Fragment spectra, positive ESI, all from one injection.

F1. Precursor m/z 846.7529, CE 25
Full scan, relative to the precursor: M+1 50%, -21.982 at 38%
81.070  2101 [C6H9+], 83.086  1130 [C6H11+], 95.086  2622 [C7H11+],
109.101  1525 [C8H13+], 121.101  1133 [C9H13+], 123.117  1114 [C9H15+],
135.117  870 [C10H15+], 263.236  1091, 547.471  3687 [C35H63O4+],
549.486  9111, 551.502  1114, 573.486  10000,
575.502  9575, 601.517  2847
-> Level 3: TG 50:3 | C53H96O6 | [M+NH4]+. Sum composition; the individual chains are not resolved. RT 17.2 min.

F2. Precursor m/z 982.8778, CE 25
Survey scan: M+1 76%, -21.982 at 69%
81.070  3936 [C6H9+], 83.086  2465 [C6H11+], 95.086  4944 [C7H11+],
109.101  2869 [C8H13+], 121.101  2397 [C9H13+], 599.502  3379,
633.581  10000 [C41H77O4+], 653.550  4426 [C43H73O4+], 655.565  3320 [C43H75O4+],
659.597  2996 [C43H79O4+], 681.580  4109, 683.596  7056 [C45H79O4+],
685.612  7578 [C45H81O4+], 687.627  2438 [C45H83O4+]
-> The ion is C63H116NO6+. Class: Glycerolipids. RT 17.3 min.

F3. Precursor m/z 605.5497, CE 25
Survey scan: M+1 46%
81.070  1248 [C6H9+], 83.086  1083 [C6H11+], 85.102  755 [C6H13+],
95.086  1747 [C7H11+], 97.101  1130 [C7H13+], 109.101  1126 [C8H13+],
111.117  587 [C8H15+], 121.101  577 [C9H13+], 123.117  526 [C9H15+],
135.117  569 [C10H15+], 137.132  304 [C10H17+], 265.251  751,
267.268  405 [C18H35O+], 605.549  10000 [C39H73O4+ precursor]
-> The ion is C39H73O4+. Class: Glycerolipids. RT 17.3 min.

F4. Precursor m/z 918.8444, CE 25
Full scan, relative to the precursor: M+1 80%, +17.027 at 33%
81.070  804 [C6H9+], 83.086  656 [C6H11+], 95.086  1035 [C7H11+],
97.101  623 [C7H13+], 109.101  668 [C8H13+], 111.117  417 [C8H15+],
121.101  402 [C9H13+], 135.117  373, 265.252  899,
591.534  944 [C38H71O4+], 603.533  5254 [C39H71O4+], 617.548  433,
619.564  10000, 631.565  818 [C41H75O4+]
-> Level 3: TG 55:2 | C58H108O6 | [M+NH4]+. RT 17.2 min.

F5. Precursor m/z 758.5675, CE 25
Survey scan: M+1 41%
86.097  421 [C5H12N+], 184.073  10000 [C5H15NO4P+], 758.570  469 [C42H81NO8P+ precursor]
-> PC 34:2, C42H80NO8P, [M+H]+; phosphatidylcholine by its class-specific fragments. RT 17.2 min.

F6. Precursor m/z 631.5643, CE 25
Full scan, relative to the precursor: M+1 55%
81.070  1648 [C6H9+], 83.086  1277 [C6H11+], 95.086  1882 [C7H11+],
97.101  1186 [C7H13+], 109.101  1180 [C8H13+], 111.117  488 [C8H15+],
121.101  873 [C9H13+], 123.117  602 [C9H15+], 135.117  833 [C10H15+],
149.132  414 [C11H17+], 264.268  393, 265.252  440,
293.283  601 [C20H37O+], 631.565  10000 [C41H75O4+ precursor]
-> The ion is C41H75O4+. Class: Glycerolipids. RT 17.3 min.

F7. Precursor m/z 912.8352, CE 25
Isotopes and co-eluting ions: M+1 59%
81.070  2162 [C6H9+], 83.086  2061 [C6H11+], 85.102  6655 [C6H13+],
95.086  2590 [C7H11+], 97.101  2373 [C7H13+], 203.179  2129 [C15H23+],
563.540  2988 [C37H71O3+], 565.556  2620 [C37H73O3+], 591.571  10000 [C39H75O3+],
599.503  1744 [C39H67O4+], 613.556  2715 [C41H73O3+], 627.532  1812,
639.572  1609 [C43H75O3+], 655.564  1969
-> Tentative composition C59H110NO5+. RT 17.2 min.

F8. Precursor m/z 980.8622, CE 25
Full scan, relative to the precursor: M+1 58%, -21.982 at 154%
81.070  1870 [C6H9+], 83.086  953 [C6H11+], 85.102  1027 [C6H13+],
95.086  2245 [C7H11+], 97.101  901 [C7H13+], 102.128  1366,
109.101  1448 [C8H13+], 311.236  1056, 623.502  1810 [C41H67O4+],
633.581  1087 [C41H77O4+], 635.596  10000 [C41H79O4+], 651.533  1198 [C43H71O4+],
679.564  1328, 707.596  1738 [C47H79O4+]
-> Tentative composition C63H114NO6+. RT 17.3 min.

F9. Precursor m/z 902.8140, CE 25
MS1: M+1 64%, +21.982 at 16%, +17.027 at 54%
81.070  739 [C6H9+], 83.086  465 [C6H11+], 95.086  823 [C7H11+],
97.101  471 [C7H13+], 109.101  547 [C8H13+], 121.101  408 [C9H13+],
135.116  409 [C10H15+], 265.252  790, 575.501  485,
601.518  2484 [C39H69O4+], 602.522  488, 603.533  10000,
605.549  2622, 629.550  673 [C41H73O4+]
-> Level 3: TG 54:3 | C57H104O6 | [M+NH4]+. RT 17.2 min.

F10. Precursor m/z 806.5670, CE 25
81.070  733 [C6H9+], 83.086  484 [C6H11+], 85.102  339,
86.097  416 [C5H12N+], 95.086  691 [C7H11+], 97.101  637 [C7H13+],
109.101  529 [C8H13+], 111.117  374, 123.117  374,
184.073  10000 [C5H15NO4P+], 237.221  256, 255.231  258,
267.267  648, 806.566  535 [C46H81NO8P+ precursor]
-> C46H81NO8P+; most likely C46H80NO8P as [M+H]+. No structure assigned. Class: Glycerophospholipids. RT 17.3 min.

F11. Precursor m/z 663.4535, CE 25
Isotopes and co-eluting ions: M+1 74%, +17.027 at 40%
341.304  277, 342.308  288, 383.141  307 [C22H24O4P+],
439.202  2023 [C26H32O4P+], 495.265  10000 [C30H40O4P+], 551.327  7471 [C34H48O4P+],
607.390  4431 [C38H56O4P+ loss of C4H8], 663.453  1116 [C42H64O4P+ precursor]
-> C42H63O4P, seen as [M+H]+. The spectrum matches Tris(2,4-di-tert-butylphenyl)phosphate, CC(C)(C)c1ccc(OP(=O)(Oc2ccc(C(C)(C)C)cc2C(C)(C)C)Oc2ccc(C(C)(C)C)cc2C(C)(C)C)c(C(C)(C)C)c1 (MSI level 2). RT 17.3 min.

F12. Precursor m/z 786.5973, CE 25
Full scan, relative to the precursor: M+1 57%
86.097  397, 184.073  10000 [C5H15NO4P+], 786.594  470 [C44H85NO8P+ precursor]
-> The ion is C44H85NO8P+. Class: Glycerophospholipids. RT 17.2 min.

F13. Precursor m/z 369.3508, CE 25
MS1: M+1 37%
81.070  883 [C6H9+], 95.086  1247 [C7H11+], 109.101  1158 [C8H13+],
135.117  1575 [C10H15+], 147.116  2087 [C11H15+], 149.132  1119 [C11H17+],
161.132  2554 [C12H17+], 175.148  1135 [C13H19+], 189.163  718 [C14H21+],
203.179  612 [C15H23+], 215.179  765, 243.210  820,
259.241  648, 369.350  10000 [C27H45+ precursor]
-> The ion is C27H45+. RT 17.3 min.

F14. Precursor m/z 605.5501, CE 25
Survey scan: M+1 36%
81.070  1234 [C6H9+], 83.086  1147 [C6H11+], 85.102  790 [C6H13+],
95.086  1838 [C7H11+], 97.101  1058 [C7H13+], 109.101  1129 [C8H13+],
111.117  565 [C8H15+], 121.101  511 [C9H13+], 123.117  569 [C9H15+],
135.117  565 [C10H15+], 149.132  290 [C11H17+], 265.251  746,
267.267  372, 605.549  10000 [C39H73O4+ precursor]
-> The ion is C39H73O4+. RT 17.2 min.

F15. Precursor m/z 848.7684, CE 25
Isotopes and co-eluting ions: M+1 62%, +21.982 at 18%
81.070  908 [C6H9+], 83.086  537 [C6H11+], 85.102  440 [C6H13+],
95.086  1065 [C7H11+], 97.101  412 [C7H13+], 109.101  686 [C8H13+],
123.117  485 [C9H15+], 239.236  667 [C16H31O+], 263.236  441,
549.487  1403 [C35H65O4+], 551.502  4412, 575.502  10000,
577.517  1157, 603.533  371
-> triacylglycerol; TG 50:2; C53H98O6; [M+NH4]+. Sum composition; the individual chains are not resolved. RT 17.2 min.

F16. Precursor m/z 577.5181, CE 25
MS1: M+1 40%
81.070  1326 [C6H9+], 83.086  1316 [C6H11+], 85.102  748 [C6H13+],
95.086  1958 [C7H11+], 97.101  953 [C7H13+], 109.101  1186 [C8H13+],
111.117  353 [C8H15+], 121.101  620 [C9H13+], 123.117  591 [C9H15+],
135.117  637 [C10H15+], 137.132  331 [C10H17+], 239.236  688,
265.252  778, 577.517  10000 [C37H69O4+ precursor]
-> The ion is C37H69O4+. Class: Glycerolipids. RT 17.2 min.

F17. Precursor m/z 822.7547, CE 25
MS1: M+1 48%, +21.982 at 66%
81.070  541 [C6H9+], 83.086  567 [C6H11+], 85.102  442 [C6H13+],
95.086  858 [C7H11+], 97.101  461 [C7H13+], 109.101  551 [C8H13+],
123.117  355, 239.236  563, 523.471  3616,
548.476  428, 549.486  10000, 551.502  2805,
576.505  334, 577.517  4434
-> Lipid: TG 48:1 (C51H96O6, [M+NH4]+). Sum composition; the individual chains are not resolved. RT 17.3 min.

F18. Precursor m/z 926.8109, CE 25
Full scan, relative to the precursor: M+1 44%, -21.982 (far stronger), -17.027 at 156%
81.070  4333 [C6H9+], 95.086  5122 [C7H11+], 109.101  3044 [C8H13+],
203.179  3311 [C15H23+], 339.288  2925, 577.517  4587,
579.531  2993, 599.503  3279 [C39H67O4+], 603.533  4146 [C39H71O4+],
605.549  8994, 625.517  4297, 627.534  10000 [C41H71O4+],
629.549  8145 [C41H73O4+], 653.548  4417
-> C59H108NO6+; most likely C59H104O6 as [M+NH4]+. No structure assigned. Class: Glycerolipids. RT 17.2 min.

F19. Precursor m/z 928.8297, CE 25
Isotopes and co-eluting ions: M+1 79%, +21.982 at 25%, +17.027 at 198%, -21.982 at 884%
81.070  3687 [C6H9+], 83.086  1978 [C6H11+], 95.086  4204 [C7H11+],
97.101  1924 [C7H13+], 109.101  2349 [C8H13+], 121.101  1938 [C9H13+],
203.179  2644 [C15H23+], 341.304  2939, 601.518  7358 [C39H69O4+],
603.534  2676 [C39H71O4+], 607.565  6211 [C39H75O4+], 627.534  5078 [C41H71O4+],
629.550  10000 [C41H73O4+], 631.565  7847 [C41H75O4+]
-> Lipid: TG 56:4 (C59H106O6, [M+NH4]+). RT 17.3 min.

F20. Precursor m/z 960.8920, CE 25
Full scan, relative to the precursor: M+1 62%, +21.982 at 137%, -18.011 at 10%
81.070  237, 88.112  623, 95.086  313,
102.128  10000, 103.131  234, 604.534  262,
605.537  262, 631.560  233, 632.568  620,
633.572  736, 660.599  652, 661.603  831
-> The ion is C61H118NO6+. RT 17.3 min.

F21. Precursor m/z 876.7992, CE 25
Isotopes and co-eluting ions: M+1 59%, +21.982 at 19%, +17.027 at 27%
81.070  1370 [C6H9+], 83.086  1072 [C6H11+], 85.101  613 [C6H13+],
95.086  1665 [C7H11+], 97.101  809 [C7H13+], 109.101  1152 [C8H13+],
121.101  568 [C9H13+], 123.117  715 [C9H15+], 239.236  696,
265.252  1031, 575.502  3862 [C37H67O4+], 577.517  10000,
579.532  4199, 603.533  8667
-> [M+NH4]+ of TG 52:2, C55H102O6 (rule-based lipid annotation). RT 17.2 min.

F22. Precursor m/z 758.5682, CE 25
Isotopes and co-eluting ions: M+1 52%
86.097  310, 184.073  10000 [C5H15NO4P+], 264.268  258,
758.569  815 [C42H81NO8P+ precursor]
-> Lipid PC 34:2 (C42H80NO8P, [M+H]+); chains and positions are not fixed. RT 17.3 min.

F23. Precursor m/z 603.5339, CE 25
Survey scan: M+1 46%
81.070  1627 [C6H9+], 83.086  1064 [C6H11+], 85.101  504 [C6H13+],
95.086  2021 [C7H11+], 97.101  962 [C7H13+], 109.101  1239 [C8H13+],
111.117  466 [C8H15+], 121.101  703 [C9H13+], 123.117  703 [C9H15+],
135.117  672 [C10H15+], 137.132  382 [C10H17+], 263.236  414 [C18H31O+],
265.252  677, 603.533  10000 [C39H71O4+ precursor]
-> The ion is C39H71O4+. Class: Glycerolipids. RT 17.2 min.

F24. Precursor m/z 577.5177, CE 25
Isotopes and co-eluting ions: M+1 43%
81.070  1376 [C6H9+], 83.086  1271 [C6H11+], 85.102  802 [C6H13+],
95.086  1963 [C7H11+], 97.101  931 [C7H13+], 109.101  1301 [C8H13+],
111.117  382 [C8H15+], 121.101  626 [C9H13+], 123.117  627 [C9H15+],
135.117  578 [C10H15+], 239.236  661, 247.241  342,
265.252  888 [C18H33O+], 577.517  10000 [C37H69O4+ precursor]
-> The ion is C37H69O4+. RT 17.3 min.

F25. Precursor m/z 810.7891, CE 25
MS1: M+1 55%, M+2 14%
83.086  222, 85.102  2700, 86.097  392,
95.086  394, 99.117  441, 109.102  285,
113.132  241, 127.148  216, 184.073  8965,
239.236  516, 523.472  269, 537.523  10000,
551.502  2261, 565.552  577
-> Unknown. RT 17.3 min.

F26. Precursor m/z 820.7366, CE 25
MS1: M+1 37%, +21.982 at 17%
81.070  2075 [C6H9+], 83.086  1476 [C6H11+], 85.102  1106 [C6H13+],
95.086  2839 [C7H11+], 97.101  1414 [C7H13+], 109.101  1829 [C8H13+],
123.117  1140 [C9H15+], 184.073  1068, 521.455  2744,
523.471  6870, 547.471  10000 [C35H63O4+], 549.486  2913,
575.502  8242 [C37H67O4+], 577.516  1575
-> triacylglycerol; TG 48:2; C51H94O6; [M+NH4]+. RT 17.3 min.

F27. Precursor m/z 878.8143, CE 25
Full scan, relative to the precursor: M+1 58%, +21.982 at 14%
81.070  1041 [C6H9+], 83.086  879 [C6H11+], 85.102  604 [C6H13+],
95.086  1708 [C7H11+], 97.101  914 [C7H13+], 109.101  1051 [C8H13+],
111.117  443 [C8H15+], 123.117  576 [C9H15+], 239.236  670,
265.252  781 [C18H33O+], 267.268  397, 577.518  10000,
579.533  9639, 605.549  8657 [C39H73O4+]
-> Level 3: TG 52:1 | C55H104O6 | [M+NH4]+. Only the total of carbons and double bonds is known. RT 17.3 min.

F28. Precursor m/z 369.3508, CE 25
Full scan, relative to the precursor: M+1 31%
81.070  1044 [C6H9+], 95.086  1184 [C7H11+], 109.101  1255 [C8H13+],
135.117  1472 [C10H15+], 147.116  2101 [C11H15+], 149.132  1207 [C11H17+],
161.132  2778 [C12H17+], 163.148  691 [C12H19+], 175.148  1254 [C13H19+],
189.163  806, 215.179  752, 233.226  643 [C17H29+],
243.211  677 [C18H27+], 369.351  10000 [C27H45+ precursor]
-> The ion is C27H45+. Class: Steroids and steroid derivatives. RT 17.2 min.

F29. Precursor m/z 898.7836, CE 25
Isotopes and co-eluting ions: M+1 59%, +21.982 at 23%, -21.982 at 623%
81.070  1714 [C6H9+], 83.086  691 [C6H11+], 95.086  1920 [C7H11+],
109.101  1189 [C8H13+], 121.101  909 [C9H13+], 123.117  743 [C9H15+],
135.117  688 [C10H15+], 263.236  944, 265.252  650,
577.517  1552, 599.503  5913 [C39H67O4+], 601.518  10000 [C39H69O4+],
625.518  769 [C41H69O4+], 898.791  1234 [C57H104NO6+ precursor]
-> Lipid: TG 54:5 (C57H100O6, [M+NH4]+). RT 17.2 min.

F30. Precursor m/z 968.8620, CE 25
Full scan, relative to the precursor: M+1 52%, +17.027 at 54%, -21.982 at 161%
81.070  3118 [C6H9+], 88.112  3494, 91.054  1670 [C7H7+],
95.086  3254 [C7H11+], 109.101  2155 [C8H13+], 119.086  1884 [C9H11+],
133.101  1837 [C10H13+], 203.179  3450 [C15H23+], 269.226  2155,
621.581  2109 [C40H77O4+], 623.500  1895, 647.597  10000 [C42H79O4+],
653.549  2003, 669.581  2115 [C44H77O4+]
-> The ion is C62H114NO6+. Class: Glycerolipids. RT 17.2 min.

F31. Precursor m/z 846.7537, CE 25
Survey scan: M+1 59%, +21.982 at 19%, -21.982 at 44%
81.070  2235 [C6H9+], 83.086  1290 [C6H11+], 85.102  1343 [C6H13+],
95.086  2539 [C7H11+], 97.101  1226 [C7H13+], 109.101  1586 [C8H13+],
123.117  1223 [C9H15+], 263.236  1125, 547.471  3899,
549.486  9111, 551.501  1181, 573.486  10000,
575.502  9155, 601.517  2468
-> triacylglycerol; TG 50:3; C53H96O6; [M+NH4]+. RT 17.3 min.

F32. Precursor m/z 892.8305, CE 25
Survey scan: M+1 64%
81.069  1416 [C6H9+], 95.085  2303, 109.101  1532 [C8H13+],
577.518  3711 [C37H69O4+], 578.521  7178, 580.535  1427,
591.534  3416 [C38H71O4+], 592.537  6899, 593.549  4329 [C38H73O4+],
594.553  9971, 605.549  2515 [C39H73O4+], 606.553  5210,
619.565  4248 [C40H75O4+], 620.568  10000
-> Lipid: TG 53:1 (C56H106O6, [M+NH4]+). RT 17.3 min.

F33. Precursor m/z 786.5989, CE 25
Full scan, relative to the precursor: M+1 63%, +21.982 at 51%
86.097  415 [C5H12N+], 125.000  222, 184.073  10000 [C5H15NO4P+],
786.601  517 [C44H85NO8P+ precursor]
-> The ion is C44H85NO8P+. Class: Glycerophospholipids. RT 17.4 min.

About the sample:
MS platform: Thermo Q Exactive Plus Orbitrap
Study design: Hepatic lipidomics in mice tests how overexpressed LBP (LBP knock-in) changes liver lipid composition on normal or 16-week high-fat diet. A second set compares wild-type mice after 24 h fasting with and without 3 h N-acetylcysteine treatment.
Run details: method: positive mode, reversed phase C18; run type: pooled QC; chromatography: Reversed phase; ACQUITY UPLC CSH C18 (100 x 2.1mm,1.7um); material: Liver
Dataset: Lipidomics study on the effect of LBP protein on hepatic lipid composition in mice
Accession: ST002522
